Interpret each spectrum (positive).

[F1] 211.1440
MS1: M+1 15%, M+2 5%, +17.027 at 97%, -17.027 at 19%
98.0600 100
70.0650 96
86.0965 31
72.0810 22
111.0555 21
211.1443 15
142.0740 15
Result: Composition C11H19N2O2+; not identified further. Confidence 1.00. Retention time: 18.9 min. Energy setting: 50.

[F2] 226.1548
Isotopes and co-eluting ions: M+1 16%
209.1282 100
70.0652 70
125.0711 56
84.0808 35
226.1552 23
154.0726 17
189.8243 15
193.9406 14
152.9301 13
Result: Ion C11H20N3O2+, likely [M+H]+ of C11H19N3O2; structure open. Confidence 0.81. Retention time: 18.9 min. Energy setting: 50.
Chance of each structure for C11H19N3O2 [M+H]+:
- NCCCCC1NC(=O)C2CCCN2C1=O, p=30%
- not listed, p=70%

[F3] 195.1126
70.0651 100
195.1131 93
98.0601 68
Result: Composition C10H15N2O2+; not identified further. Confidence 1.00. Retention time: 19.0 min. Energy setting: 50.

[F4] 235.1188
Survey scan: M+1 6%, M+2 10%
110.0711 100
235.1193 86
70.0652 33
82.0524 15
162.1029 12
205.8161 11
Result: Composition C11H15N4O2+; not identified further. Confidence 1.00. Retention time: 19.0 min. Energy setting: 50.

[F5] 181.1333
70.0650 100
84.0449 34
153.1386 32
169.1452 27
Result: Composition C10H17N2O+; not identified further. Confidence 1.00. Retention time: 18.9 min. Energy setting: 50.

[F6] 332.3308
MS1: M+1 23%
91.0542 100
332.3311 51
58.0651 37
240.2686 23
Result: Composition C23H42N+; not identified further. Likely class: Benzene and substituted derivatives. Confidence 1.00. Retention time: 19.0 min. Energy setting: 50.

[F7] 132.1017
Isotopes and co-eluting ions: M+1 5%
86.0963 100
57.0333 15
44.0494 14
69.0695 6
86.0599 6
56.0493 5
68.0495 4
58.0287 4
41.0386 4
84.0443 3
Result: Level 3: C6H13NO2 | [M+H]+ | Leucine or isomer | CC(C)CC(N)C(=O)O Alternative with the same formula: Norleucine (CCCCC(N)C(=O)O). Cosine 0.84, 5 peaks. Retention time: 19.0 min. Energy setting: 50.

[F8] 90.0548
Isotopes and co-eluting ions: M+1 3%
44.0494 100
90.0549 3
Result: Composition C3H8NO2+; not identified further. Confidence 0.99. Retention time: 18.9 min. Energy setting: 50.
Chance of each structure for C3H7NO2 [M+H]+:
- Alanine, CC(N)C(=O)O, p=6%
- beta-Alanine, NCCC(=O)O, p=4%
- Sarcosine, CNCC(=O)O, p=3%
- not listed, p=87%

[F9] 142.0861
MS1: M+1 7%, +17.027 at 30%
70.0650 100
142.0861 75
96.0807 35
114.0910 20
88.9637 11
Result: Composition C7H12NO2+; not identified further. Confidence 1.00. Retention time: 18.9 min. Energy setting: 50.
Chance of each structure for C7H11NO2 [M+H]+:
- CC1OC(=O)C2CCCN12, p=18%
- not listed, p=82%

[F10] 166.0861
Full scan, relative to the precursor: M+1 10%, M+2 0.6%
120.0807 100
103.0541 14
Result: Level 2: Phenylalanine | C9H11NO2 | [M+H]+ | NC(Cc1ccccc1)C(=O)O. Retention time: 18.9 min. Energy setting: 50.

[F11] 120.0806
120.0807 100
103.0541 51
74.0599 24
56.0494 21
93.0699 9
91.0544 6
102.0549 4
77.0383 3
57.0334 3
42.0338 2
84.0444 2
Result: Composition C8H10N+; not identified further. May be an in-source fragment. Confidence 1.00. Retention time: 19.0 min. Energy setting: 50.

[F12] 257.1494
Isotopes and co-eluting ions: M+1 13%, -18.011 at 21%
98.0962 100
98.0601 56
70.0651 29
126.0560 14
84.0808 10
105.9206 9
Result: Ion C12H21N2O4+, likely [M+H]+ of C12H20N2O4; structure open. Confidence 0.76. Retention time: 18.9 min. Energy setting: 50.
Chance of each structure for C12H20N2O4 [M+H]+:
- CCC(C)C(NC(=O)CN1CCCC1=O)C(=O)O, p=10%
- CC(C)CC(NC(=O)C1CCCN1C=O)C(=O)O (in silico), p=6%
- CCC(C)C(NC(=O)C1CCCN1C=O)C(=O)O (in silico), p=5%
- CC(C)CC(NC(=O)CN1CCCC1=O)C(=O)O, p=3%
- not listed, p=76%

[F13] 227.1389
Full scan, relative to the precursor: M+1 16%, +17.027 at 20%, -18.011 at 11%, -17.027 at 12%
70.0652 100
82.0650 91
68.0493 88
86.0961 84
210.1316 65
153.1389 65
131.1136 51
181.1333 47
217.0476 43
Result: Ion C11H19N2O3+, likely [M+H]+ of C11H18N2O3; structure open. Confidence 0.92. Retention time: 18.9 min. Energy setting: 50.

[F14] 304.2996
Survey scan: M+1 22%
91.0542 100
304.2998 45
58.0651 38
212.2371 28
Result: [M]+ of C21H38N: Benzododecinium, CCCCCCCCCCCC[N+](C)(C)Cc1ccccc1, or an isomer much like it. Confidence 0.97. Retention time: 18.9 min. Energy setting: 50.
Chance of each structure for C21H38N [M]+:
- Benzododecinium, CCCCCCCCCCCC[N+](C)(C)Cc1ccccc1, p=97%
- not listed, p=3%

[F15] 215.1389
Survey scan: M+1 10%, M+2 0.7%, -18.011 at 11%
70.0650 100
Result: Ion C10H19N2O3+, likely [M+H]+ of C10H18N2O3; structure open. Confidence 0.99. Retention time: 18.9 min. Energy setting: 50.
Chance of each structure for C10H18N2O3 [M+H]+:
- H-Pro-Val-OH, CC(C)C(NC(=O)C1CCCN1)C(=O)O, p=12%
- not listed, p=88%

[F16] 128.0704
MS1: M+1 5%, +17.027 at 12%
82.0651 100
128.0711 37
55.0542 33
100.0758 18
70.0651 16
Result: Composition C6H10NO2+; not identified further. Confidence 1.00. Retention time: 18.9 min. Energy setting: 50.
Chance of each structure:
- O=C(O)C1=NCCCC1 as [M+H]+, p=31%
- Isoguvacine, O=C(O)C1=CCNCC1 as [M+H]+, p=7%
- O=C(O)C1CCC(O)CN1 as [M+H-H2O]+, p=4%
- 4-Methylene-proline, C=C1CNC(C(=O)O)C1 as [M+H]+, p=4%
- not listed, p=54%

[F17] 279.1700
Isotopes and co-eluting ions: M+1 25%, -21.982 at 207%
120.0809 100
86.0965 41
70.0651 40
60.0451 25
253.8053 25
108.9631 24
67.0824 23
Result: Ion C15H23N2O3+, likely [M+H]+ of C15H22N2O3; structure open. Confidence 0.93. Retention time: 18.9 min. Energy setting: 50.

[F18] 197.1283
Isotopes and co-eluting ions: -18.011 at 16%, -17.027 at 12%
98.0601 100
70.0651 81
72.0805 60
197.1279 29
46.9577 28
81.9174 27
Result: Composition C10H17N2O2+; not identified further. Confidence 0.97. Retention time: 19.0 min. Energy setting: 50.
Chance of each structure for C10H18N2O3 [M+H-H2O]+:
- Valylproline, CC(C)C(N)C(=O)N1CCCC1C(=O)O, p=29%
- not listed, p=71%

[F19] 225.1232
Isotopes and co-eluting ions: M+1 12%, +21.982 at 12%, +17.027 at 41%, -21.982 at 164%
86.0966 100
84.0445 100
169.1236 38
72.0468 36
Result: Composition C11H17N2O3+; not identified further. Confidence 0.92. Retention time: 19.0 min. Energy setting: 50.
Chance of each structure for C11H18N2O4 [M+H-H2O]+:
- Pyroglutamylleucine, CC(C)CC(NC(=O)C1CCC(=O)N1)C(=O)O, p=15%
- not listed, p=85%

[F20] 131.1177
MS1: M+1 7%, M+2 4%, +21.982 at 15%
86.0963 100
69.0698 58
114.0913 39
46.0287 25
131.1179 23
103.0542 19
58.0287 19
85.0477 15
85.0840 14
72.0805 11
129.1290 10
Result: Ion C6H15N2O+, likely [M+H]+ of C6H14N2O; structure open. Confidence 0.97. Retention time: 18.9 min. Energy setting: 50.
Chance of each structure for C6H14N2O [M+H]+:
- N-(5-aminopentyl)formamide, NCCCCCNC=O, p=45%
- not listed, p=55%

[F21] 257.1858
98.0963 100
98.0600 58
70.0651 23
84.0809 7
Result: Composition C13H25N2O3+; not identified further. Confidence 0.97. Retention time: 19.0 min. Energy setting: 50.

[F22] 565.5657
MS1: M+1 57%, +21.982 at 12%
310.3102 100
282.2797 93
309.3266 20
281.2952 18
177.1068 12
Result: Ion C36H73N2O2+, likely [M+H]+ of C36H72N2O2; structure open. Confidence 0.97. Retention time: 18.9 min. Energy setting: 50.
Chance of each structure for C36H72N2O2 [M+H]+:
- N-[2-(hexadecanoylamino)ethyl]octadecanamide, CCCCCCCCCCCCCCCCCC(=O)NCCNC(=O)CCCCCCCCCCCCCCC, p=56%
- not listed, p=44%

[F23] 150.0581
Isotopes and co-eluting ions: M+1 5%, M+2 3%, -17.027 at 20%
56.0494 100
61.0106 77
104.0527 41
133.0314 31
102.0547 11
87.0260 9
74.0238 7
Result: Neutral formula C5H11NO2S ([M+H]+); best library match Methionine, SMILES CSCCC(N)C(=O)O. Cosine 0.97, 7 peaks. Retention time: 19.0 min. Energy setting: 50.

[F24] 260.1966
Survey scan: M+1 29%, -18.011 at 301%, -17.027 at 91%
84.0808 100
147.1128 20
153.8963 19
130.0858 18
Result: Ion C12H26N3O3+, likely [M+H]+ of C12H25N3O3; structure open. Confidence 0.90. Retention time: 19.0 min. Energy setting: 50.
Chance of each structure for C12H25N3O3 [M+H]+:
- H-Lys-Leu-OH, CC(C)CC(NC(=O)C(N)CCCCN)C(=O)O, p=31%
- not listed, p=69%

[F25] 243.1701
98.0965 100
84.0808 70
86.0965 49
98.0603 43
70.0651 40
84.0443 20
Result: Composition C12H23N2O3+; not identified further. Confidence 0.96. Retention time: 18.9 min. Energy setting: 50.

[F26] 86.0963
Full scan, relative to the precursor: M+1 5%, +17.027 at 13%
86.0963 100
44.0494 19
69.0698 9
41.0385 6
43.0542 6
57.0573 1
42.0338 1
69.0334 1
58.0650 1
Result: Composition C5H12N+; not identified further. May be an in-source fragment. Confidence 1.00. Retention time: 18.9 min. Energy setting: 50.

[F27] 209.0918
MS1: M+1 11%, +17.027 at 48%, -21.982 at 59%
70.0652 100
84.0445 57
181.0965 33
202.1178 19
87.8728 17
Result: Composition C10H13N2O3+; not identified further. Likely class: Carboxylic acids and derivatives. Confidence 0.99. Retention time: 18.9 min. Energy setting: 50.
Chance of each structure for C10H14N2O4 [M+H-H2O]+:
- PyroGlu-Pro, O=C1CCC(C(=O)N2CCCC2C(=O)O)N1, p=15%
- not listed, p=85%

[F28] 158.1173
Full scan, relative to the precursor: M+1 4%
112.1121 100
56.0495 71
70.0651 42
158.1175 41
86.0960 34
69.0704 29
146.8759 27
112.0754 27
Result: Ion C8H16NO2+, likely [M+H]+ of C8H15NO2; structure open. Confidence 0.84. Retention time: 18.9 min. Energy setting: 50.
Chance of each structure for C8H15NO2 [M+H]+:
- 2-(ethenylamino)-4-methylpentanoic acid, C=CNC(CC(C)C)C(=O)O, p=6%
- 2-methyl-4-(2-methylpropyl)-1,3-oxazolidin-5-one, CC(C)CC1NC(C)OC1=O, p=4%
- not listed, p=90%

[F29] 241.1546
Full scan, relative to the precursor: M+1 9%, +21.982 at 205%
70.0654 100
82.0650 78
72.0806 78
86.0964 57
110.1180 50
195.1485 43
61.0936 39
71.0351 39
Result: Composition C12H21N2O3+; not identified further. Confidence 1.00. Retention time: 19.0 min. Energy setting: 50.

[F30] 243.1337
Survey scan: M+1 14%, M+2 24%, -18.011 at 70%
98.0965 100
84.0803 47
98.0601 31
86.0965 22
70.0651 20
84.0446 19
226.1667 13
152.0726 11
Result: Composition C11H19N2O4+; not identified further. Confidence 0.99. Retention time: 18.9 min. Energy setting: 50.

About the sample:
Organism: Escherichia coli
MS platform: Thermo Orbitrap Exploris 240
Treatment: untreated growth control
Strain: clinical isolate
Material: culture supernatant
Time: 4 h
Study: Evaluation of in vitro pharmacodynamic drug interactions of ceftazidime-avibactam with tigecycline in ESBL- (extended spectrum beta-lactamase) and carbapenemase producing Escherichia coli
